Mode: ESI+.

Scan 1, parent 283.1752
283.1725/16.0%(C12H27O7+ precursor) 266.1019/4.1% 265.1187/4.0% 239.1495/2.0%(C10H23O6+ (loss of C2H4O)) 195.1237/2.1%(C8H19O5+ (loss of C4H8O2)) 177.1124/8.2%(C8H17O4+ (loss of C4H10O3)) 133.0860/49.2%(C6H13O3+ (loss of C6H14O4)) 89.0598/100.0%(C4H9O2+ (loss of C8H18O5))
Assignment: Putatively Hexaethylene glycol (C12H26O7, [M+H]+): C(CO)OCCOCCOCCOCCOCCO. Compound class: Organooxygen compounds. Observed at 155 s.

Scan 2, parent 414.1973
397.1097/6.6% 379.1032/11.0% 275.1129/50.2% 257.1021/34.7% 215.0913/19.8%(C10H15O5+ (loss of C6H17NO6)) 197.0808/6.8%(C10H13O4+) 187.0603/19.1%(C8H11O5+) 169.0497/13.7%(C8H9O4+) 127.0391/85.9%(C6H7O3+) 109.0286/100.0%(C6H5O2+) 99.0441/8.2%(C5H7O2+) 97.0285/13.7%(C5H5O2+) 85.0286/8.5%(C4H5O2+) 81.0337/21.8%(C5H5O+)
Assignment: Likely formula C16H28O11 ([M+NH4]+, ion C16H32NO11+). Class: Saccharolipids. Observed at 155 s.

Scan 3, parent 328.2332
311.1189/41.4% 310.1325/25.7% 310.0929/14.2% 293.1397/13.7% 293.1045/31.5% 292.1185/10.9% 283.1754/100.0%(C12H27O7+ (loss of C2H7N)) 275.0920/12.3% 268.1284/12.6% 265.1098/11.4% 247.0961/18.7% 177.1127/21.1%(C8H17O4+ (loss of C6H17NO3)) 133.0861/63.9%(C6H13O3+ (loss of C8H21NO4)) 89.0598/88.3%(C4H9O2+)
Assignment: Likely formula C14H30O7 ([M+NH4]+, ion C14H34NO7+). Class: Organooxygen compounds. Observed at 156 s.

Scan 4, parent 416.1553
399.1310/39.9% 381.1188/100.0%(C18H21O9+ (loss of H2O + NH3)) 363.1456/24.6% 363.1075/86.5%(C18H19O8+ (loss of 2 H2O + NH3)) 353.1247/34.4% 345.1339/26.2% 345.0968/38.0%(C18H17O7+ (loss of H9NO3)) 335.1128/58.5%(C17H19O7+ (loss of CH7NO3)) 317.1387/23.9% 317.1023/56.4%(C17H17O6+ (loss of CH9NO4)) 289.1073/29.6%(C16H17O5+ (loss of C2H9NO5)) 271.0968/29.9%(C16H15O4+ (loss of C2H11NO6)) 243.1022/23.1%(C15H15O3+ (loss of C3H11NO7)) 127.0392/22.9%(C6H7O3+)
Assignment: Likely formula C18H22O10 ([M+NH4]+, ion C18H26NO10+). Observed at 157 s.

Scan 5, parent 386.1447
369.1177/72.3%(C17H21O9+ (loss of NH3)) 351.1451/33.9% 351.1087/100.0%(C17H19O8+ (loss of H2O + NH3)) 333.1337/46.3% 333.0970/58.6%(C17H17O7+ (loss of 2 H2O + NH3)) 323.1141/36.0% 315.1231/24.4% 305.1028/54.3%(C16H17O6+ (loss of CH7NO3)) 287.1278/29.7% 287.0917/39.6%(C16H15O5+ (loss of CH9NO4)) 259.0968/25.7%(C15H15O4+ (loss of C2H9NO5)) 247.1179/61.7%(C11H19O6+ (loss of C6H5NO3)) 229.1067/76.8%(C11H17O5+ (loss of C6H7NO4)) 127.0393/22.9%(C6H7O3+)
Assignment: Ion formula C17H24NO9+; adduct and structure open. Observed at 157 s.

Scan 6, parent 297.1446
297.1455/100.0%(C14H21N2O5+ precursor) 280.1190/24.5%(C14H18NO5+ (loss of NH3)) 279.1341/39.4%(C14H19N2O4+ (loss of H2O)) 279.0979/13.6% 262.1077/9.4%(C14H16NO4+ (loss of H2O + NH3)) 261.1227/9.9%(C14H17N2O3+ (loss of 2 H2O)) 252.1226/8.5%(C13H18NO4+ (loss of CH3NO)) 251.1400/10.4%(C13H19N2O3+ (loss of CH2O2)) 234.1125/10.5%(C13H16NO3+ (loss of CH5NO2)) 233.1299/18.2% 190.1227/8.2%(C12H16NO+ (loss of C2H5NO4)) 124.0756/7.6%(C7H10NO+ (loss of C7H11NO4)) 110.0601/14.5%(C6H8NO+ (loss of C8H13NO4)) 103.0391/7.8%(C4H7O3+ (loss of C10H14N2O2))
Assignment: Ion formula C14H21N2O5+; adduct and structure open. Observed at 157 s.

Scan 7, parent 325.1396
325.1404/100.0%(C15H21N2O6+ precursor) 308.1115/34.2% 307.1659/12.4% 307.1289/58.9%(C15H19N2O5+ (loss of H2O)) 307.0915/9.3% 293.1133/16.0%(C14H17N2O5+ (loss of CH4O)) 290.1031/15.2%(C15H16NO5+ (loss of H2O + NH3)) 289.1158/14.3% 280.1166/12.2% 279.1338/18.0%(C14H19N2O4+ (loss of CH2O2)) 265.1180/13.0%(C13H17N2O4+ (loss of C2H4O2)) 262.1073/17.9%(C14H16NO4+ (loss of CH5NO2)) 261.1215/9.5% 140.0706/14.1%(C7H10NO2+ (loss of C8H11NO4))
Assignment: Ion formula C15H21N2O6+; adduct and structure open. Observed at 158 s.

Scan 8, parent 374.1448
357.1161/43.6% 339.1443/26.5% 339.1079/100.0%(C16H19O8+ (loss of H2O + NH3)) 321.1340/42.6% 321.0972/74.3%(C16H17O7+ (loss of 2 H2O + NH3)) 311.1130/38.5%(C15H19O7+ (loss of CH5NO2)) 303.1231/29.0% 303.0865/26.9%(C16H15O6+ (loss of H9NO3)) 293.1022/66.3%(C15H17O6+ (loss of CH7NO3)) 275.1277/25.0% 275.0916/47.5%(C15H15O5+ (loss of CH9NO4)) 247.0968/32.0%(C14H15O4+ (loss of C2H9NO5)) 231.1016/22.2%(C14H15O3+ (loss of C2H9NO6)) 229.0862/20.9%(C14H13O3+ (loss of C2H11NO6))
Assignment: Likely formula C16H20O9 ([M+NH4]+, ion C16H24NO9+). Observed at 158 s.

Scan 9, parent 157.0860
157.0861/9.5%(C8H13O3+ precursor) 139.0754/27.2%(C8H11O2+ (loss of H2O)) 125.0597/8.9%(C7H9O2+ (loss of CH4O)) 121.0648/7.9%(C8H9O+ (loss of 2 H2O)) 111.0804/16.0%(C7H11O+ (loss of CH2O2)) 99.0440/2.9% 97.0648/100.0%(C6H9O+ (loss of C2H4O2)) 93.0699/22.6%(C7H9+ (loss of CH2O2 + H2O)) 79.0544/10.4%(C6H7+ (loss of C2H6O3))
Assignment: Ion formula C8H13O3+; adduct and structure open. Class: Lactones. Observed at 158 s.

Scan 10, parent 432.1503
415.1194/27.0% 397.1107/96.4% 379.1405/37.2% 379.1021/100.0%(C18H19O9+ (loss of 2 H2O + NH3)) 369.1189/38.3%(C17H21O9+ (loss of CH5NO2)) 361.1291/38.6% 361.0913/41.9%(C18H17O8+ (loss of H9NO3)) 351.1074/75.1%(C17H19O8+ (loss of CH7NO3)) 333.1337/39.7% 333.0967/74.2%(C17H17O7+ (loss of CH9NO4)) 315.1231/28.1% 315.0867/25.7%(C17H15O6+ (loss of CH11NO5)) 305.1020/35.2%(C16H17O6+ (loss of C2H9NO5)) 287.0914/36.2%(C16H15O5+ (loss of C2H11NO6))
Assignment: Likely formula C18H22O11 ([M+NH4]+, ion C18H26NO11+). Observed at 158 s.

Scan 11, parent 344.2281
327.2014/35.6%(C14H31O8+ (loss of NH3)) 327.1107/12.5% 309.1351/9.8% 309.0989/18.1% 291.1239/9.1% 291.0879/11.1% 281.1017/8.2% 263.0925/9.4% 245.0811/5.6% 217.0860/5.7% 177.1123/17.2%(C8H17O4+ (loss of C6H17NO4)) 133.0860/71.6%(C6H13O3+) 89.0598/100.0%(C4H9O2+) 87.0443/7.0%(C4H7O2+)
Assignment: heptaethylene glycol, OCCOCCOCCOCCOCCOCCOCCO or a close isomer (C14H30O8, [M+NH4]+). Observed at 159 s.
Possible structures for C14H30O8 [M+NH4]+ (probability): heptaethylene glycol, OCCOCCOCCOCCOCCOCCOCCO: 0.15; not listed: 0.85

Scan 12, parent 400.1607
383.1360/58.3% 365.1246/84.5% 365.0862/35.1% 347.1132/62.0%(C18H19O7+ (loss of 2 H2O + NH3)) 319.1179/46.4%(C17H19O6+ (loss of CH7NO3)) 301.1071/37.2%(C17H17O5+ (loss of CH9NO4)) 273.1123/31.9%(C16H17O4+ (loss of C2H9NO5)) 243.0859/100.0%(C11H15O6+ (loss of C7H11NO3)) 201.0756/47.9%(C9H13O5+ (loss of C9H13NO4)) 187.0603/64.3%(C8H11O5+) 127.0391/81.3%(C6H7O3+) 109.0285/83.4%(C6H5O2+) 97.0285/37.3%(C5H5O2+) 81.0337/71.8%(C5H5O+)
Assignment: Likely formula C18H22O9 ([M+NH4]+, ion C18H26NO9+). Observed at 160 s.

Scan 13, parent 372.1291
355.1406/12.8% 355.1038/12.7% 337.1289/28.9% 337.0924/23.4%(C16H17O8+ (loss of H2O + NH3)) 319.1180/21.8% 291.1228/13.2% 291.0866/13.0%(C15H15O6+ (loss of CH7NO3)) 273.1120/13.2% 233.1019/55.0%(C10H17O6+ (loss of C6H5NO3)) 215.0915/100.0%(C10H15O5+ (loss of C6H7NO4)) 145.0497/14.1%(C6H9O4+) 127.0391/24.2%(C6H7O3+) 97.0285/50.8%(C5H5O2+) 81.0337/24.0%(C5H5O+)
Assignment: Ion formula C16H22NO9+; adduct and structure open. Observed at 161 s.

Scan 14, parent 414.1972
397.1078/6.9% 379.1448/7.2% 379.1029/9.6% 275.1127/47.0% 257.1019/29.4% 215.0911/16.7%(C10H15O5+ (loss of C6H17NO6)) 187.0603/15.8%(C8H11O5+) 169.0497/13.0%(C8H9O4+) 127.0391/80.8%(C6H7O3+) 109.0285/100.0%(C6H5O2+) 99.0441/7.3%(C5H7O2+) 97.0285/13.7%(C5H5O2+) 85.0286/7.8%(C4H5O2+) 81.0337/20.6%(C5H5O+)
Assignment: Likely formula C16H28O11 ([M+NH4]+, ion C16H32NO11+). Class: Saccharolipids. Observed at 161 s.

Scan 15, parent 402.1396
385.1080/45.2% 367.1401/60.5% 367.1025/100.0%(C17H19O9+ (loss of H2O + NH3)) 349.1291/62.1% 349.0918/73.1%(C17H17O8+ (loss of 2 H2O + NH3)) 339.1083/46.0%(C16H19O8+ (loss of CH5NO2)) 331.1182/43.7% 331.0806/27.7%(C17H15O7+ (loss of H9NO3)) 321.1337/32.5% 321.0972/71.4%(C16H17O7+ (loss of CH7NO3)) 303.1230/39.4% 303.0865/46.8%(C16H15O6+ (loss of CH9NO4)) 275.0919/29.8%(C15H15O5+ (loss of C2H9NO5)) 257.1178/23.5%(C16H17O3+ (loss of CH7NO7))
Assignment: Likely formula C17H20O10 ([M+NH4]+, ion C17H24NO10+). Observed at 162 s.

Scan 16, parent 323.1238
323.1237/100.0%(C15H19N2O6+ precursor) 306.1391/14.6% 306.0976/10.5%(C15H16NO6+ (loss of NH3)) 305.1494/31.4% 305.1130/42.9%(C15H17N2O5+ (loss of H2O)) 291.1344/8.2% 291.0977/16.9%(C14H15N2O5+ (loss of CH4O)) 287.1013/8.3% 277.1180/17.7%(C14H17N2O4+ (loss of CH2O2)) 263.1025/9.5%(C13H15N2O4+ (loss of C2H4O2)) 261.1234/13.8%(C14H17N2O3+ (loss of CH2O3)) 260.0916/6.8%(C14H14NO4+ (loss of CH5NO2)) 216.1023/6.7%(C13H14NO2+ (loss of C2H5NO4)) 166.0858/7.3%(C9H12NO2+ (loss of C6H7NO4))
Assignment: Ion formula C15H19N2O6+; adduct and structure open. Observed at 162 s.

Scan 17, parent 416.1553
399.1303/49.1% 381.1191/100.0%(C18H21O9+ (loss of H2O + NH3)) 381.0796/25.6% 363.1453/38.2% 363.1072/82.7%(C18H19O8+ (loss of 2 H2O + NH3)) 353.1239/33.2%(C17H21O8+ (loss of CH5NO2)) 345.1342/27.7% 345.0970/40.7%(C18H17O7+ (loss of H9NO3)) 335.1129/71.3%(C17H19O7+ (loss of CH7NO3)) 317.1388/36.5% 317.1021/58.8%(C17H17O6+ (loss of CH9NO4)) 289.1074/36.2%(C16H17O5+ (loss of C2H9NO5)) 271.0968/29.7%(C16H15O4+ (loss of C2H11NO6)) 229.0867/22.9%
Assignment: Likely formula C18H22O10 ([M+NH4]+, ion C18H26NO10+). Observed at 163 s.

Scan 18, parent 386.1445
369.1167/20.1% 351.1449/16.7% 351.1081/31.6%(C17H19O8+ (loss of H2O + NH3)) 333.1339/16.6% 333.0968/20.1%(C17H17O7+ (loss of 2 H2O + NH3)) 323.1144/12.1% 305.1024/17.8%(C16H17O6+ (loss of CH7NO3)) 287.0917/12.7%(C16H15O5+ (loss of CH9NO4)) 247.1177/72.2%(C11H19O6+ (loss of C6H5NO3)) 229.1071/100.0%(C11H17O5+ (loss of C6H7NO4)) 127.0391/21.9%(C6H7O3+) 109.0285/13.2%(C6H5O2+) 97.0284/17.8%(C5H5O2+) 85.0649/15.1%(C5H9O+)
Assignment: Ion formula C17H24NO9+; adduct and structure open. Observed at 163 s.

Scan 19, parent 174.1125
157.0860/69.6%(C8H13O3+ (loss of NH3)) 156.1019/6.8%(C8H14NO2+ (loss of H2O)) 146.0601/3.2% 142.0862/6.9% 139.0754/100.0%(C8H11O2+ (loss of H2O + NH3)) 128.1070/9.4% 121.0649/11.0%(C8H9O+ (loss of 2 H2O + NH3)) 114.0551/3.9% 111.0805/34.7%(C7H11O+ (loss of CH5NO2)) 100.0757/6.2% 97.0649/52.5%(C6H9O+ (loss of C2H7NO2)) 95.0856/2.2% 93.0700/47.1%(C7H9+ (loss of CH7NO3)) 79.0544/11.7%(C6H7+ (loss of C2H9NO3))
Assignment: Ion formula C8H16NO3+; adduct and structure open. Observed at 163 s.

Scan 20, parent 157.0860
157.0860/11.1%(C8H13O3+ precursor) 139.0754/33.9%(C8H11O2+ (loss of H2O)) 125.0597/7.6%(C7H9O2+ (loss of CH4O)) 121.0648/10.3%(C8H9O+ (loss of 2 H2O)) 111.0805/19.4%(C7H11O+ (loss of CH2O2)) 99.0440/5.0%(C5H7O2+ (loss of C3H6O)) 97.0648/100.0%(C6H9O+ (loss of C2H4O2)) 95.0856/2.1% 95.0492/2.3% 93.0699/29.8%(C7H9+ (loss of CH2O2 + H2O)) 85.0285/3.1% 79.0545/13.3%(C6H7+ (loss of C2H6O3))
Assignment: Ion formula C8H13O3+; adduct and structure open. Class: Lactones. Observed at 164 s.

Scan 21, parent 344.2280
327.2014/36.9%(C14H31O8+ (loss of NH3)) 327.1085/5.0% 309.1337/4.2% 309.0970/7.1% 291.1228/3.6% 291.0863/3.8% 283.1753/3.5% 281.1021/3.6% 263.0916/3.5% 239.1491/4.0% 177.1123/15.3%(C8H17O4+ (loss of C6H17NO4)) 133.0860/72.2%(C6H13O3+) 89.0598/100.0%(C4H9O2+) 87.0442/5.5%(C4H7O2+)
Assignment: heptaethylene glycol, OCCOCCOCCOCCOCCOCCOCCO or a close isomer (C14H30O8, [M+NH4]+). Observed at 165 s.
Possible structures for C14H30O8 [M+NH4]+ (probability): heptaethylene glycol, OCCOCCOCCOCCOCCOCCOCCO: 0.15; not listed: 0.85

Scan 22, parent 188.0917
188.0923/11.4%(C8H14NO4+ precursor) 170.0812/2.6% 156.0656/41.9%(C7H10NO3+ (loss of CH4O)) 146.0813/89.7%(C6H12NO3+ (loss of C2H2O)) 142.0864/5.9%(C7H12NO2+ (loss of CH2O2)) 142.0500/4.4%(C6H8NO3+ (loss of C2H6O)) 129.0547/3.5% 128.0707/100.0%(C6H10NO2+ (loss of C2H4O2)) 114.0550/42.8%(C5H8NO2+ (loss of C3H6O2)) 98.0601/2.4% 96.0444/16.0%(C5H6NO+ (loss of C3H8O3)) 86.0602/16.7%(C4H8NO+ (loss of C4H6O3)) 82.0289/4.2%(C4H4NO+ (loss of C4H10O3))
Assignment: Likely formula C8H13NO4 ([M+H]+, ion C8H14NO4+). Observed at 165 s.
Possible structures for C8H13NO4 [M+H]+ (probability): methyl (2S,4R)-1-acetyl-4-hydroxypyrrolidine-2-carboxylate, COC(=O)C1CC(O)CN1C(C)=O: 0.09; methyl (Z)-2-acetamido-4-methoxybut-2-enoate, COCC=C(NC(C)=O)C(=O)OC: 0.06; not listed: 0.85

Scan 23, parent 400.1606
383.1364/34.7% 365.1251/65.3% 365.0862/22.3% 347.1136/45.0%(C18H19O7+ (loss of 2 H2O + NH3)) 319.1182/35.3%(C17H19O6+ (loss of CH7NO3)) 301.1072/28.3%(C17H17O5+ (loss of CH9NO4)) 273.1125/19.6%(C16H17O4+ (loss of C2H9NO5)) 243.0862/100.0%(C11H15O6+ (loss of C7H11NO3)) 201.0755/40.7%(C9H13O5+ (loss of C9H13NO4)) 187.0604/63.3%(C8H11O5+) 127.0391/70.4%(C6H7O3+) 109.0286/71.9%(C6H5O2+) 97.0285/34.2%(C5H5O2+) 81.0337/64.8%(C5H5O+)
Assignment: Likely formula C18H22O9 ([M+NH4]+, ion C18H26NO9+). Observed at 165 s.

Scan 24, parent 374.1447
357.1182/44.6%(C16H21O9+ (loss of NH3)) 339.1441/28.0% 339.1079/100.0%(C16H19O8+ (loss of H2O + NH3)) 321.1339/40.2% 321.0972/71.1%(C16H17O7+ (loss of 2 H2O + NH3)) 311.1125/40.6%(C15H19O7+ (loss of CH5NO2)) 303.1228/26.4% 303.0865/28.4%(C16H15O6+ (loss of H9NO3)) 293.1021/60.3%(C15H17O6+ (loss of CH7NO3)) 275.1275/25.6% 275.0916/46.5%(C15H15O5+ (loss of CH9NO4)) 265.1074/21.9%(C14H17O5+ (loss of C2H7NO4)) 247.0967/29.9%(C14H15O4+ (loss of C2H9NO5)) 233.0810/22.2%(C13H13O4+ (loss of C3H11NO5))
Assignment: Ion formula C16H24NO9+; adduct and structure open. Observed at 166 s.

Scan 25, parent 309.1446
309.1452/100.0%(C15H21N2O5+ precursor) 292.1190/13.9%(C15H18NO5+ (loss of NH3)) 291.1339/35.7%(C15H19N2O4+ (loss of H2O)) 291.0979/10.4% 277.1185/7.1%(C14H17N2O4+ (loss of CH4O)) 274.1076/5.0%(C15H16NO4+ (loss of H2O + NH3)) 273.1228/8.0%(C15H17N2O3+ (loss of 2 H2O)) 265.1546/5.2%(C14H21N2O3+ (loss of CO2)) 264.1234/5.3%(C14H18NO4+ (loss of CH3NO)) 263.1391/10.8%(C14H19N2O3+ (loss of CH2O2)) 247.1446/6.6%(C14H19N2O2+ (loss of CH2O3)) 246.1124/7.3%(C14H16NO3+ (loss of CH5NO2)) 190.0863/6.1%(C11H12NO2+ (loss of C4H9NO3)) 124.0758/5.2%(C7H10NO+ (loss of C8H11NO4))
Assignment: Ion formula C15H21N2O5+; adduct and structure open. Observed at 166 s.

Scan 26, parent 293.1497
293.1510/100.0%(C15H21N2O4+ precursor) 276.1241/4.2%(C15H18NO4+ (loss of NH3)) 275.1391/16.3%(C15H19N2O3+ (loss of H2O)) 275.1026/7.9% 261.1268/3.7% 258.1130/2.3%(C15H16NO3+ (loss of H2O + NH3)) 248.1280/2.9%(C14H18NO3+ (loss of CH3NO)) 247.1452/6.4%(C14H19N2O2+ (loss of CH2O2)) 247.1103/3.2% 233.1298/2.8% 231.1503/2.5%(C14H19N2O+ (loss of CH2O3)) 230.1183/2.5%(C14H16NO2+ (loss of CH5NO2)) 206.1180/10.2%(C12H16NO2+ (loss of C3H5NO2)) 124.0757/2.3%(C7H10NO+ (loss of C8H11NO3))
Assignment: Ion formula C15H21N2O4+; adduct and structure open. Observed at 167 s.
Possible structures for C15H20N2O4 [M+H]+ (probability): Epiderstatin, CC1CC(C)C(O)=NC1=CC(=O)CC1CC(=O)N=C(O)C1: 0.06; Bripiodionen, CC(C)C1OC(=C2C(=O)C(CC(N)=O)N=C2O)C=CC1C: 0.05; not listed: 0.89

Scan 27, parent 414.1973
379.1444/5.8% 379.1017/7.7% 275.1127/47.3% 257.1020/29.4% 215.0912/17.2%(C10H15O5+ (loss of C6H17NO6)) 197.0806/5.4%(C10H13O4+) 187.0603/15.4%(C8H11O5+) 169.0497/12.0%(C8H9O4+) 127.0390/76.0%(C6H7O3+) 109.0285/100.0%(C6H5O2+) 99.0442/6.8%(C5H7O2+) 97.0285/13.5%(C5H5O2+) 85.0285/8.0%(C4H5O2+) 81.0337/21.0%(C5H5O+)
Assignment: Likely formula C16H28O11 ([M+NH4]+, ion C16H32NO11+). Class: Saccharolipids. Observed at 167 s.

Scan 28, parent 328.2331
311.1183/25.2% 310.1298/12.9% 310.0925/6.6% 293.1391/7.6% 293.1039/19.1% 292.1189/7.5% 283.1753/100.0%(C12H27O7+ (loss of C2H7N)) 275.1280/7.6% 275.0918/8.7% 265.1081/7.5% 247.0961/10.0% 177.1124/21.5%(C8H17O4+ (loss of C6H17NO3)) 133.0860/68.9%(C6H13O3+ (loss of C8H21NO4)) 89.0598/88.0%(C4H9O2+)
Assignment: Likely formula C14H30O7 ([M+NH4]+, ion C14H34NO7+). Class: Organooxygen compounds. Observed at 168 s.

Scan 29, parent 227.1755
227.1756/47.3%(C12H23N2O2+ precursor) 209.1650/32.9%(C12H21N2O+ (loss of H2O)) 100.1121/100.0%(C6H14N+ (loss of C6H9NO2)) 83.0857/3.9%
Assignment: Ion formula C12H23N2O2+; adduct and structure open. Observed at 169 s.

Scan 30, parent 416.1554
399.1283/38.7%(C18H23O10+ (loss of NH3)) 381.1186/100.0%(C18H21O9+ (loss of H2O + NH3)) 363.1453/29.2% 363.1075/75.8%(C18H19O8+ (loss of 2 H2O + NH3)) 353.1241/33.2%(C17H21O8+ (loss of CH5NO2)) 345.0969/33.9%(C18H17O7+ (loss of H9NO3)) 335.1128/61.1%(C17H19O7+ (loss of CH7NO3)) 317.1386/30.7% 317.1021/48.3%(C17H17O6+ (loss of CH9NO4)) 299.0918/22.5%(C17H15O5+ (loss of CH11NO5)) 289.1073/32.9%(C16H17O5+ (loss of C2H9NO5)) 271.0968/24.1%(C16H15O4+ (loss of C2H11NO6)) 127.0391/23.3%(C6H7O3+) 109.0285/30.8%(C6H5O2+)
Assignment: Likely formula C18H22O10 ([M+NH4]+, ion C18H26NO10+). Observed at 169 s.

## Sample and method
Source given for the study: Ocean Environmental Samples
Instrument: Q Exactive
Method: Q Exactive LC-MS
Data set: 220420 PlumesBlooms EnvMetabOrbi
Accession: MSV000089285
